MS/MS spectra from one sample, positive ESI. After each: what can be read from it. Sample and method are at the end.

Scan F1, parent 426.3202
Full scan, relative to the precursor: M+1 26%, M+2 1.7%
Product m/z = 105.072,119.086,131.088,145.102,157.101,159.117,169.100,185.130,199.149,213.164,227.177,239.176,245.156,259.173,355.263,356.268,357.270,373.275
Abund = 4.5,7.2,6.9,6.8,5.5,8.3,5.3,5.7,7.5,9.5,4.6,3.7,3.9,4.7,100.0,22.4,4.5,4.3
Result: cholic acid, CC(CCC(=O)O)C1CCC2C3C(O)CC4CC(O)CCC4(C)C3CC(O)C12C or a close isomer (C24H40O5, [M+NH4]+). Likely class: Steroids and steroid derivatives. Confidence 0.96. tR 353 s. Energy setting: 15.
Possible structures for C24H40O5 [M+NH4]+ (probability): 0.44 cholic acid, CC(CCC(=O)O)C1CCC2C3C(O)CC4CC(O)CCC4(C)C3CC(O)C12C; 0.10 Muricholic acid, CC(CCC(=O)O)C1CCC2C3C(O)C(O)C4CC(O)CCC4(C)C3CCC12C; 0.07 CC(CCC(=O)O)C1C(O)CC2C3C(O)CC4CCCCC4(C)C3CC(O)C21C; 0.05 CC(CCC(=O)O)C1CC(O)C2C3CCC4CC(O)CCC4(C)C3C(O)CC12C; 0.04 1,3,12-Trihydroxycholan-24-oic acid, CC(CCC(=O)O)C1CCC2C3CCC4CC(O)CC(O)C4(C)C3CC(O)C12C; 0.30 other
Assigned peaks: 373.275: C24H37O3+ (2 H2O + NH3 lost); 355.263: C24H35O2+ (H9NO3 lost); 213.164: C16H21+; 199.149: C15H19+; 159.117: C12H15+; 157.101: C12H13+; 145.102: C11H13+; 119.086: C9H11+

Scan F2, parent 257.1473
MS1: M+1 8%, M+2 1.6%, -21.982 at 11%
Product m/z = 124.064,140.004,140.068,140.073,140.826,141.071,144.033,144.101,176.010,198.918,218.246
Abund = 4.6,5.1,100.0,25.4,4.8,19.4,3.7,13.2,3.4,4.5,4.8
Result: Ion formula C10H22N2NaO4+; adduct and structure open. Another ion of the same compound would help confirm this. Confidence 0.92. tR 430 s. Energy setting: 15.
Assigned peaks: 140.068: C5H11NNaO2+

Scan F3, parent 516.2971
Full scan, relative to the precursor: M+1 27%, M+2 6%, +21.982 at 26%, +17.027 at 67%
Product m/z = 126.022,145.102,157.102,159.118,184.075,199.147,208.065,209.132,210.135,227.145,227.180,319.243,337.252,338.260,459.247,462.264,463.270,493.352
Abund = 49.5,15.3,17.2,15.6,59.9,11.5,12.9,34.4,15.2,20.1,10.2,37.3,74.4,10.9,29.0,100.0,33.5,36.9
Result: Level 3: C26H45NO7S | [M+H]+ | Taurocholic acid or isomer | CC(CCC(=O)NCCS(=O)(=O)O)C1CCC2C3C(O)CC4CC(O)CCC4(C)C3CC(O)C12C. tR 251 s. Energy setting: 15.
Assigned peaks: 338.260: C24H34O+•; 337.252: C24H33O+; 319.243: C24H31+; 227.180: C17H23+; 227.145: C16H19O+; 209.132: C16H17+; 208.065: C7H14NO4S+; 199.147: C15H19+; 159.118: C12H15+; 157.102: C12H13+; 145.102: C11H13+; 126.022: C2H8NO3S+

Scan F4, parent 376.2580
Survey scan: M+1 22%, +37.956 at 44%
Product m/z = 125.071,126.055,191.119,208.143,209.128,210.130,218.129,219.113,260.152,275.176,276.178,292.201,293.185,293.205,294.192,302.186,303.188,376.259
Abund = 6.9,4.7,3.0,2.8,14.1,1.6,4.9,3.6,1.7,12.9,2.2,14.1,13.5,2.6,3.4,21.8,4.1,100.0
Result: Likely formula C21H33N3O3 ([M+H]+, ion C21H34N3O3+). Confidence 0.93. tR 76 s. Energy setting: 15.
Possible structures for C21H33N3O3 [M+H]+ (probability): 0.62 CC(C)(C)C(=O)Nc1cc(NC(=O)C(C)(C)C)cc(NC(=O)C(C)(C)C)c1; 0.38 other
Assigned peaks: 376.259: C21H34N3O3+ (precursor); 302.186: C17H24N3O2+ (C4H10O lost); 294.192: C16H26N2O3+•; 293.185: C16H25N2O3+ (C5H9N lost); 292.201: C16H26N3O2+ (C5H8O lost); 275.176: C16H23N2O2+; 219.113: C12H15N2O2+; 218.129: C12H16N3O+; 209.128: C11H17N2O2+; 191.119: C11H15N2O+; 126.055: C6H8NO2+; 125.071: C6H9N2O+

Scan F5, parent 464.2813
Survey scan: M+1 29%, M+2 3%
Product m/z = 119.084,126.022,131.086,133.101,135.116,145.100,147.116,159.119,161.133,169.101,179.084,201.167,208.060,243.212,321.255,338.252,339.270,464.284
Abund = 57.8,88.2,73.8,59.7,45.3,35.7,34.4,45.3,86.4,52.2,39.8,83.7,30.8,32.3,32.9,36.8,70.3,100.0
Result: Ion formula C26H42NO4S+; adduct and structure open. Likely class: Steroids and steroid derivatives. Confidence 0.98. tR 161 s. Energy setting: 15.
Possible structures (probability): 0.21 CC(CCC(=O)NCCS(=O)(=O)O)C1CCC2C3CC=C4CC(O)CCC4(C)C3CCC12C as [M+H-H2O]+; 0.05 Taurodeoxycholic acid, CC(CCC(=O)NCCS(=O)(=O)O)C1CCC2C3CCC4CC(O)CCC4(C)C3CC(O)C12C as [M+H-2H2O]+; 0.04 CC(CCC(=O)NCCS(=O)(=O)O)C1CCC2C3C(O)CC4CC=CCC4(C)C3CCC12C as [M+H-H2O]+ (in silico); 0.70 other
Assigned peaks: 464.284: C26H42NO4S+ (precursor); 338.252: C20H36NOS+; 243.212: C18H27+; 208.060: C10H10NO4+; 201.167: C12H25S+; 169.101: C13H13+; 161.133: C12H17+; 159.119: C9H19S+; 147.116: C11H15+; 145.100: C11H13+; 135.116: C10H15+; 133.101: C10H13+; 131.086: C10H11+; 126.022: C2H8NO3S+

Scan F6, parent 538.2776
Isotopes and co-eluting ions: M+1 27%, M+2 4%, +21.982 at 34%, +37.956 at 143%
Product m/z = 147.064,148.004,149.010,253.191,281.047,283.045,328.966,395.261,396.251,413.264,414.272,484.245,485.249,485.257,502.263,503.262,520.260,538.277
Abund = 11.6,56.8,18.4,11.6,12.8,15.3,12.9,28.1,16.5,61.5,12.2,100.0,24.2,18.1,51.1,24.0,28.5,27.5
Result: Taurocholic acid, CC(CCC(=O)NCCS(=O)(=O)O)C1CCC2C3C(O)CC4CC(O)CCC4(C)C3CC(O)C12C or a close isomer (C26H45NO7S, [M+Na]+). Likely class: Steroids and steroid derivatives. Confidence 0.93. tR 240 s. Energy setting: 15.
Possible structures for C26H45NO7S [M+Na]+ (probability): 0.16 Taurocholic acid, CC(CCC(=O)NCCS(=O)(=O)O)C1CCC2C3C(O)CC4CC(O)CCC4(C)C3CC(O)C12C; 0.07 CC(CCC(=O)NCCS(=O)(=O)O)C1CCC2C3CC(O)C4CC(O)CCC4(C)C3CC(O)C12C; 0.05 CC(CCC(=O)NCCS(=O)(=O)O)C1CCC2C3(O)CCC4CC(O)CCC4(C)C3CC(O)C12C; 0.05 CC(CCC(=O)NCCS(=O)(=O)O)C1CCC2(O)C3C(O)CC4CC(O)CCC4(C)C3CCC12C; 0.67 other
Assigned peaks: 538.277: C26H45NNaO7S+ (precursor); 414.272: C24H39NaO4+•; 413.264: C24H38NaO4+

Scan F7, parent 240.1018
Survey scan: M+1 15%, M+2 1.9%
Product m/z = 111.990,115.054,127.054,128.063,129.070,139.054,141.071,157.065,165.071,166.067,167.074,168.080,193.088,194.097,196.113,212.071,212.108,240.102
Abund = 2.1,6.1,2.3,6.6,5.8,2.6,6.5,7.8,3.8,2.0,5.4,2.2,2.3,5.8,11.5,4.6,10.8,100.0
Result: Ion formula probably C15H14NO2+. Confidence 0.62. tR 292 s. Energy setting: 15.
Assigned peaks: 240.102: C15H14NO2+ (precursor); 212.108: C14H14NO+ (CO lost); 212.071: C13H10NO2+ (C2H4 lost); 196.113: C14H14N+ (CO2 lost); 194.097: C14H12N+ (CH2O2 lost); 193.088: C14H11N+•; 167.074: C12H9N+•; 165.071: C13H9+ (C2H5NO2 lost); 157.065: C11H9O+ (C4H5NO lost); 141.071: C11H9+ (C4H5NO2 lost); 139.054: C11H7+; 129.070: C10H9+; 128.063: C10H8+•; 127.054: C10H7+; 115.054: C9H7+

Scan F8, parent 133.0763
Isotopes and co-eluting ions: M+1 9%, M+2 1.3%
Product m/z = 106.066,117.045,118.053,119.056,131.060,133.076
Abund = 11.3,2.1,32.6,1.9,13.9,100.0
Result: Likely formula C8H8N2 ([M+H]+, ion C8H9N2+). Confidence 0.98. tR 89 s. Energy setting: 15.
Possible structures for C8H8N2 [M+H]+ (probability): 0.52 5-Methylbenzimidazole, Cc1ccc2nc[nH]c2c1; 0.08 4-methyl-1H-benzimidazole, Cc1cccc2[nH]cnc12; 0.40 other
Assigned peaks: 133.076: C8H9N2+ (precursor); 118.053: C7H6N2+•; 117.045: C7H5N2+ (CH4 lost); 106.066: C7H8N+ (HCN lost)

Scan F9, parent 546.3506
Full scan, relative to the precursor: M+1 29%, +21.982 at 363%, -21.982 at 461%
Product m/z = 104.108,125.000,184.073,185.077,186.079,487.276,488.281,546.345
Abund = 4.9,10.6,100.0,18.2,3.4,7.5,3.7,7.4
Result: Level 3: LPC 20:3 | C28H52NO7P | [M+H]+. The chain is known only by its carbons and double bonds. tR 191 s. Energy setting: 15.
Assigned peaks: 184.073: C5H15NO4P+; 125.000: C2H6O4P+; 104.108: C5H14NO+

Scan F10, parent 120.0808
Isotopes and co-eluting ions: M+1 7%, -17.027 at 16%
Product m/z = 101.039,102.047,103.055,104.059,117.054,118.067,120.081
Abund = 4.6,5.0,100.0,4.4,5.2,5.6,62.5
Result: Ion formula C8H10N+; adduct and structure open. Confidence 1.00. tR 386 s. Energy setting: 15.
Assigned peaks: 120.081: C8H10N+ (precursor); 103.055: C8H7+ (NH3 lost)

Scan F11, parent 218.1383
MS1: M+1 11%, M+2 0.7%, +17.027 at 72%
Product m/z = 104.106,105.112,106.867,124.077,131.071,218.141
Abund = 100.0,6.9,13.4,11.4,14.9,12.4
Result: Ion formula C10H20NO4+; adduct and structure open. Confidence 0.93. tR 436 s. Energy setting: 15.
Assigned peaks: 218.141: C10H20NO4+ (precursor); 131.071: C6H11O3+ (C4H9NO lost); 124.077: C7H10NO+ (C3H10O3 lost); 104.106: C5H14NO+

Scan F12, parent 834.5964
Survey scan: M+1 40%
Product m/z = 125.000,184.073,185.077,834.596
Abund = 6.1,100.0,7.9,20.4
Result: phosphatidylcholine; PC 40:6; C48H84NO8P; [M+H]+. Only the total of carbons and double bonds is known. tR 99 s. Energy setting: 15.
Assigned peaks: 834.596: C48H85NO8P+ (precursor); 184.073: C5H15NO4P+; 125.000: C2H6O4P+

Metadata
Acquired on: Waters SYNAPT G2-S
